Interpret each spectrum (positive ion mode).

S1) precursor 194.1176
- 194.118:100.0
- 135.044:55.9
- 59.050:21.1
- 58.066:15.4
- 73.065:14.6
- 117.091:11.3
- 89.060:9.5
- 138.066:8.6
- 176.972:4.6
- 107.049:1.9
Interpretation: Composition C11H16NO2+; not identified further. Estimated probability 0.97. It comes off at 2.2 min.
Assigned peaks: 58.066 C3H8N+ | 59.050 C3H7O+ | 73.065 C4H9O+ | 117.091 C6H13O2+ (loss of C5H3N) | 135.044 C8H7O2+ (loss of C3H9N) | 194.118 C11H16NO2+ (precursor)
Structure candidates, most likely first: 2-phenyl-2-(propylamino)acetic acid, CCCNC(C(=O)O)c1ccccc1 as [M+H]+: 0.16 | 2-phenyl-2-(trimethylazaniumyl)acetate, C[N+](C)(C)C(C(=O)[O-])c1ccccc1 as [M]+: 0.04 | other: 0.80

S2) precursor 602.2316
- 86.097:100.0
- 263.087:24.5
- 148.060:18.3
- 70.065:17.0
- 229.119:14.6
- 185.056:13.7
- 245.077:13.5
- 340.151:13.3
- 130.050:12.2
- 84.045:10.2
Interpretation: Likely formula C24H35N5O13 ([M+H]+, ion C24H36N5O13+). Class: Polypeptides. Estimated probability 0.97. It comes off at 2.0 min.
Assigned peaks: 70.065 C4H8N+ | 84.045 C4H6NO+ | 86.097 C5H12N+ | 130.050 C5H8NO3+ | 148.060 C5H10NO4+ | 185.056 C7H9N2O4+ | 229.119 C10H17N2O4+ | 245.077 C9H13N2O6+ | 340.151 C15H22N3O6+

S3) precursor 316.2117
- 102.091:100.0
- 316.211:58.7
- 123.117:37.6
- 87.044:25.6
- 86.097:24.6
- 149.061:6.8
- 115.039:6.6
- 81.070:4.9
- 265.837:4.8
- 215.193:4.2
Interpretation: Likely formula C16H29NO5 ([M+H]+, ion C16H30NO5+). Class: Fatty Acyls. Estimated probability 0.92. It comes off at 1.8 min.
Assigned peaks: 81.070 C6H9+ | 86.097 C5H12N+ | 87.044 C4H7O2+ | 102.091 C5H12NO+ | 115.039 C5H7O3+ | 123.117 C9H15+ | 149.061 C9H9O2+ | 316.211 C16H30NO5+ (precursor)
Structure candidates for C16H29NO5 [M+H]+, most likely first: COC(=O)CCC(=O)OCCN1C(C)(C)CC(O)CC1(C)C: 0.10 | CC1(C)CC(OC(=O)CCCC(=O)O)CC(C)(C)N1CCO (in silico): 0.04 | COC(=O)CCC(=O)OC1CC(C)(C)N(CCO)C(C)(C)C1 (in silico): 0.04 | other: 0.82

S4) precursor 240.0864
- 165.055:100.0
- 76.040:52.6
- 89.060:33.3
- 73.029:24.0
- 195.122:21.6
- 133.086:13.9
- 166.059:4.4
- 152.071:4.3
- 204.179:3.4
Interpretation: Ion formula probably C11H14NO5+. Estimated probability 0.85. It comes off at 1.0 min.
Assigned peaks: 73.029 C3H5O2+ | 76.040 C2H6NO2+ | 89.060 C4H9O2+ | 152.071 C8H10NO2+ (loss of C3H4O3) | 165.055 C9H9O3+ (loss of C2H5NO2)
Structure candidates for C11H13NO5 [M+H]+, most likely first: methyl 2-(2-aminoacetyl)oxy-2-hydroxy-2-phenylacetate, COC(=O)C(O)(OC(=O)CN)c1ccccc1: 0.14 | COc1cc(OC)cc(C(=O)NCC(=O)O)c1: 0.07 | COc1ccc(C(=O)NCC(=O)O)cc1OC: 0.04 | other: 0.75

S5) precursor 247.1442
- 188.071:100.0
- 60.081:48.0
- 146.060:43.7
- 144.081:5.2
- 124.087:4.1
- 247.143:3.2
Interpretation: Hypaphorine, C14H18N2O2, [M+H]+, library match (level 2). SMILES C[N+](C)(C)C(Cc1c[nH]c2ccccc12)C(=O)[O-] A positional isomer or stereoisomer could give the same spectrum. It comes off at 1.2 min.
Assigned peaks: 60.081 C3H10N+ protonated trimethylamine | 144.081 C10H10N+ | 146.060 C9H8NO+ | 188.071 C11H10NO2+ (loss of C3H9N) | 247.143 C14H19N2O2+ (precursor)

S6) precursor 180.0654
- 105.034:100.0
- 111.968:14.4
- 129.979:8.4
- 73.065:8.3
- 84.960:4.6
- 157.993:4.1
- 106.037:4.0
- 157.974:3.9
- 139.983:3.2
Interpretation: Composition C9H10NO3+; not identified further. Class: Benzene and substituted derivatives. Estimated probability 1.00. It comes off at 1.3 min.
Assigned peaks: 105.034 C7H5O+ (loss of C2H5NO2)

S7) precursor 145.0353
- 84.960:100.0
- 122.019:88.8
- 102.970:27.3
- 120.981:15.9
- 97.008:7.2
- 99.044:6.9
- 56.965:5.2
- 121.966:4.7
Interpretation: Unassigned. It comes off at 1.8 min.

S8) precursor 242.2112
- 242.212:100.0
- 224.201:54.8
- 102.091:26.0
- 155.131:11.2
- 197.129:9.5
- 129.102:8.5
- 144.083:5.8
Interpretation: Composition C14H28NO2+; not identified further. Estimated probability 0.97. It comes off at 1.9 min.
Assigned peaks: 102.091 C5H12NO+ | 224.201 C14H26NO+ (loss of H2O) | 242.212 C14H28NO2+ (precursor)

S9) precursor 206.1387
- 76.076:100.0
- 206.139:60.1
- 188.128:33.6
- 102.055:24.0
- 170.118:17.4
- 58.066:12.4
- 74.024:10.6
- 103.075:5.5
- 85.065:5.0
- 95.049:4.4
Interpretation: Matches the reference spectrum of Dexpanthenol. Formula C9H19NO4, ion [M+H]+, structure CC(C)(CO)C(O)C(=O)NCCCO. Regioisomers cannot be ruled out by MS2. It comes off at 1.0 min.
Assigned peaks: 58.066 C3H8N+ | 74.024 C2H4NO2+ | 76.076 C3H10NO+ | 85.065 C5H9O+ | 95.049 C6H7O+ | 102.055 C4H8NO2+ (*C(=O)NCCCO) | 103.075 C5H11O2+ (*C(O)C(C)(C)CO) | 170.118 C9H16NO2+ (loss of 2 H2O) | 188.128 C9H18NO3+ (loss of H2O) | 206.139 C9H20NO4+ (precursor)

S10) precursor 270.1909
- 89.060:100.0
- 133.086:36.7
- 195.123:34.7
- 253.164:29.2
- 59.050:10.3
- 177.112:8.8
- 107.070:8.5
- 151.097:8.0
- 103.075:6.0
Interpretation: Likely formula C11H24O6 ([M+NH4]+, ion C11H28NO6+). Estimated probability 0.99. It comes off at 1.5 min.
Assigned peaks: 59.050 C3H7O+ | 89.060 C4H9O2+ | 103.075 C5H11O2+ | 107.070 C4H11O3+ | 133.086 C6H13O3+ | 151.097 C6H15O4+ | 177.112 C8H17O4+ (loss of C3H11NO2) | 195.123 C8H19O5+ (loss of C3H9NO) | 253.164 C11H25O6+ (loss of NH3)
Structure candidates for C11H24O6 [M+NH4]+, most likely first: CC(CO)OCCOCCOCCOCCO (in silico): 0.10 | CC(O)COCCOCCOCCOCCO: 0.10 | 2,5,8,11,14-Pentaoxahexadecan-16-ol, COCCOCCOCCOCCOCCO: 0.07 | other: 0.73

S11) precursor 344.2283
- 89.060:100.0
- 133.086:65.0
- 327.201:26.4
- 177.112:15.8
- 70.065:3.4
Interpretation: C14H30O8, seen as [M+NH4]+; assigned to heptaethylene glycol, OCCOCCOCCOCCOCCOCCOCCO. Class: Organooxygen compounds. Estimated probability 0.96. It comes off at 2.2 min.
Assigned peaks: 89.060 C4H9O2+ (*CCOCCO) | 133.086 C6H13O3+ (*CCOCCOCCO) | 177.112 C8H17O4+ (*CCOCCOCCOCCO) | 327.201 C14H31O8+ (loss of NH3)
Structure candidates for C14H30O8 [M+NH4]+, most likely first: heptaethylene glycol, OCCOCCOCCOCCOCCOCCOCCO: 0.96 | other: 0.04

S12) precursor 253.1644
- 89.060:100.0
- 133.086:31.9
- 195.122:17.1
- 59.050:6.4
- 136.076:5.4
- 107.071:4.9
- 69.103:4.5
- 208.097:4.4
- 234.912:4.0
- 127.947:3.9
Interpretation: Likely formula C11H24O6 ([M+H]+, ion C11H25O6+). Estimated probability 0.98. It comes off at 1.4 min.
Assigned peaks: 59.050 C3H7O+ | 89.060 C4H9O2+ | 107.071 C4H11O3+ | 133.086 C6H13O3+ | 195.122 C8H19O5+ (loss of C3H6O)
Structure candidates for C11H24O6 [M+H]+, most likely first: CC(CO)OCCOCCOCCOCCO (in silico): 0.11 | other: 0.89

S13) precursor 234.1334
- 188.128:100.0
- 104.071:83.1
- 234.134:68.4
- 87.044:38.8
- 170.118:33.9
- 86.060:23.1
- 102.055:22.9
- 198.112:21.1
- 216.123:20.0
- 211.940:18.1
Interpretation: Likely formula C10H19NO5 ([M+H]+, ion C10H20NO5+). Estimated probability 0.98. It comes off at 1.2 min.
Assigned peaks: 86.060 C4H8NO+ | 87.044 C4H7O2+ | 102.055 C4H8NO2+ | 104.071 C4H10NO2+ | 170.118 C9H16NO2+ (loss of CH2O2 + H2O) | 188.128 C9H18NO3+ (loss of CH2O2) | 198.112 C10H16NO3+ (loss of 2 H2O) | 216.123 C10H18NO4+ (loss of H2O) | 234.134 C10H20NO5+ (precursor)
Structure candidates for C10H19NO5 [M+H]+, most likely first: Hopantenic acid, CC(C)(CO)C(O)C(=O)NCCCC(=O)O: 0.35 | CC(CNC(=O)C(O)C(C)(C)CO)C(=O)O: 0.06 | CC(C)(NC(=O)C(O)C(C)(C)CO)C(=O)O: 0.04 | other: 0.55

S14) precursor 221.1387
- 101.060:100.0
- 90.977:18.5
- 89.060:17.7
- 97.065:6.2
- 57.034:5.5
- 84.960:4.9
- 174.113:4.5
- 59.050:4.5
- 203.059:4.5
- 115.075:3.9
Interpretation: Likely formula C10H20O5 ([M+H]+, ion C10H21O5+). Estimated probability 0.97. It comes off at 1.4 min.
Assigned peaks: 57.034 C3H5O+ | 59.050 C3H7O+ | 89.060 C4H9O2+ | 97.065 C6H9O+ | 101.060 C5H9O2+
Structure candidates for C10H20O5 [M+H]+, most likely first: 2-[2-(2-methoxyethoxy)ethoxy]ethyl propanoate, CCC(=O)OCCOCCOCCOC: 0.07 | 1-[2-[2-(2-methoxyethoxy)ethoxy]ethoxy]propan-2-one, COCCOCCOCCOCC(C)=O (in silico): 0.05 | other: 0.88

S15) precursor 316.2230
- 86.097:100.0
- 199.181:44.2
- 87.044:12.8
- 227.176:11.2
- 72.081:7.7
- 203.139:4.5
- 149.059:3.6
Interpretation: Likely formula C15H29N3O4 ([M+H]+, ion C15H30N3O4+). Class: Polypeptides. Estimated probability 0.98. It comes off at 1.5 min.
Assigned peaks: 72.081 C4H10N+ | 86.097 C5H12N+ | 87.044 C4H7O2+ | 199.181 C11H23N2O+ | 203.139 C9H19N2O3+ | 227.176 C12H23N2O2+ (loss of C3H7NO2)
Structure candidates for C15H29N3O4 [M+H]+, most likely first: Ile-Ile-Ala, CCC(C)C(N)C(=O)NC(C(=O)NC(C)C(=O)O)C(C)CC: 0.09 | Leu-Leu-Ala, CC(C)CC(N)C(=O)NC(CC(C)C)C(=O)NC(C)C(=O)O: 0.06 | Ile-Leu-Ala, CCC(C)C(N)C(=O)NC(CC(C)C)C(=O)NC(C)C(=O)O: 0.06 | Leu-Ile-Ala, CCC(C)C(NC(=O)C(N)CC(C)C)C(=O)NC(C)C(=O)O: 0.05 | other: 0.74

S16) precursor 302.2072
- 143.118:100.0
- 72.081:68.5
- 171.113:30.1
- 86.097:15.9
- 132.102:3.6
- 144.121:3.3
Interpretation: Likely formula C14H27N3O4 ([M+H]+, ion C14H28N3O4+). Estimated probability 0.99. It comes off at 2.0 min.
Assigned peaks: 72.081 C4H10N+ | 86.097 C5H12N+ | 143.118 C7H15N2O+ | 171.113 C8H15N2O2+
Structure candidates for C14H27N3O4 [M+H]+, most likely first: Ala-Val-Ile, CCC(C)C(NC(=O)C(NC(=O)C(C)N)C(C)C)C(=O)O: 0.18 | Ala-Val-Leu, CC(C)CC(NC(=O)C(NC(=O)C(C)N)C(C)C)C(=O)O: 0.12 | other: 0.70

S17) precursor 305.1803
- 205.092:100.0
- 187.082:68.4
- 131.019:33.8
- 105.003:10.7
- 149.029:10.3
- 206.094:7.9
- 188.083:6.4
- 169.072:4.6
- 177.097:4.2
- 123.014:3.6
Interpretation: No annotation. It comes off at 0.9 min.

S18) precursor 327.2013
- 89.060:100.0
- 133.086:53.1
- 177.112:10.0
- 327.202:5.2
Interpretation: C14H30O8, seen as [M+H]+; assigned to heptaethylene glycol, OCCOCCOCCOCCOCCOCCOCCO. Class: Organooxygen compounds. Estimated probability 0.98. It comes off at 2.2 min.
Assigned peaks: 89.060 C4H9O2+ (*CCOCCO) | 133.086 C6H13O3+ (*CCOCCOCCO) | 177.112 C8H17O4+ (*CCOCCOCCOCCO) | 327.202 C14H31O8+ (precursor)
Structure candidates for C14H30O8 [M+H]+, most likely first: heptaethylene glycol, OCCOCCOCCOCCOCCOCCOCCO: 0.98 | other: 0.02

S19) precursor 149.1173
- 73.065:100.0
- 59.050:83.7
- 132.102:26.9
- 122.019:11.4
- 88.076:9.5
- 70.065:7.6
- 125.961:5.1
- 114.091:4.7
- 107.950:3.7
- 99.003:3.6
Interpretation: Likely formula C7H16O3 ([M+H]+, ion C7H17O3+). Estimated probability 0.91. It comes off at 1.4 min.
Assigned peaks: 59.050 C3H7O+ (loss of C4H10O2) | 73.065 C4H9O+ (loss of C3H8O2)

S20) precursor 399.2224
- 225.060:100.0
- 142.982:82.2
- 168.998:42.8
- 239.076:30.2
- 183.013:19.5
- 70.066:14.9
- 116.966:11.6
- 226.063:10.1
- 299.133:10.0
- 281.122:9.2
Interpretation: Not annotated. It comes off at 0.9 min.

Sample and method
Sample origin: Homo sapiens
Acquired on: Q Exactive
Preparation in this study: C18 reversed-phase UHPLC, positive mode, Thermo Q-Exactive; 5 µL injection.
This injection: time: 10:00; method: C18 reversed-phase, positive mode, Q Exactive
Study: SEED - - part 1 Jan 2018
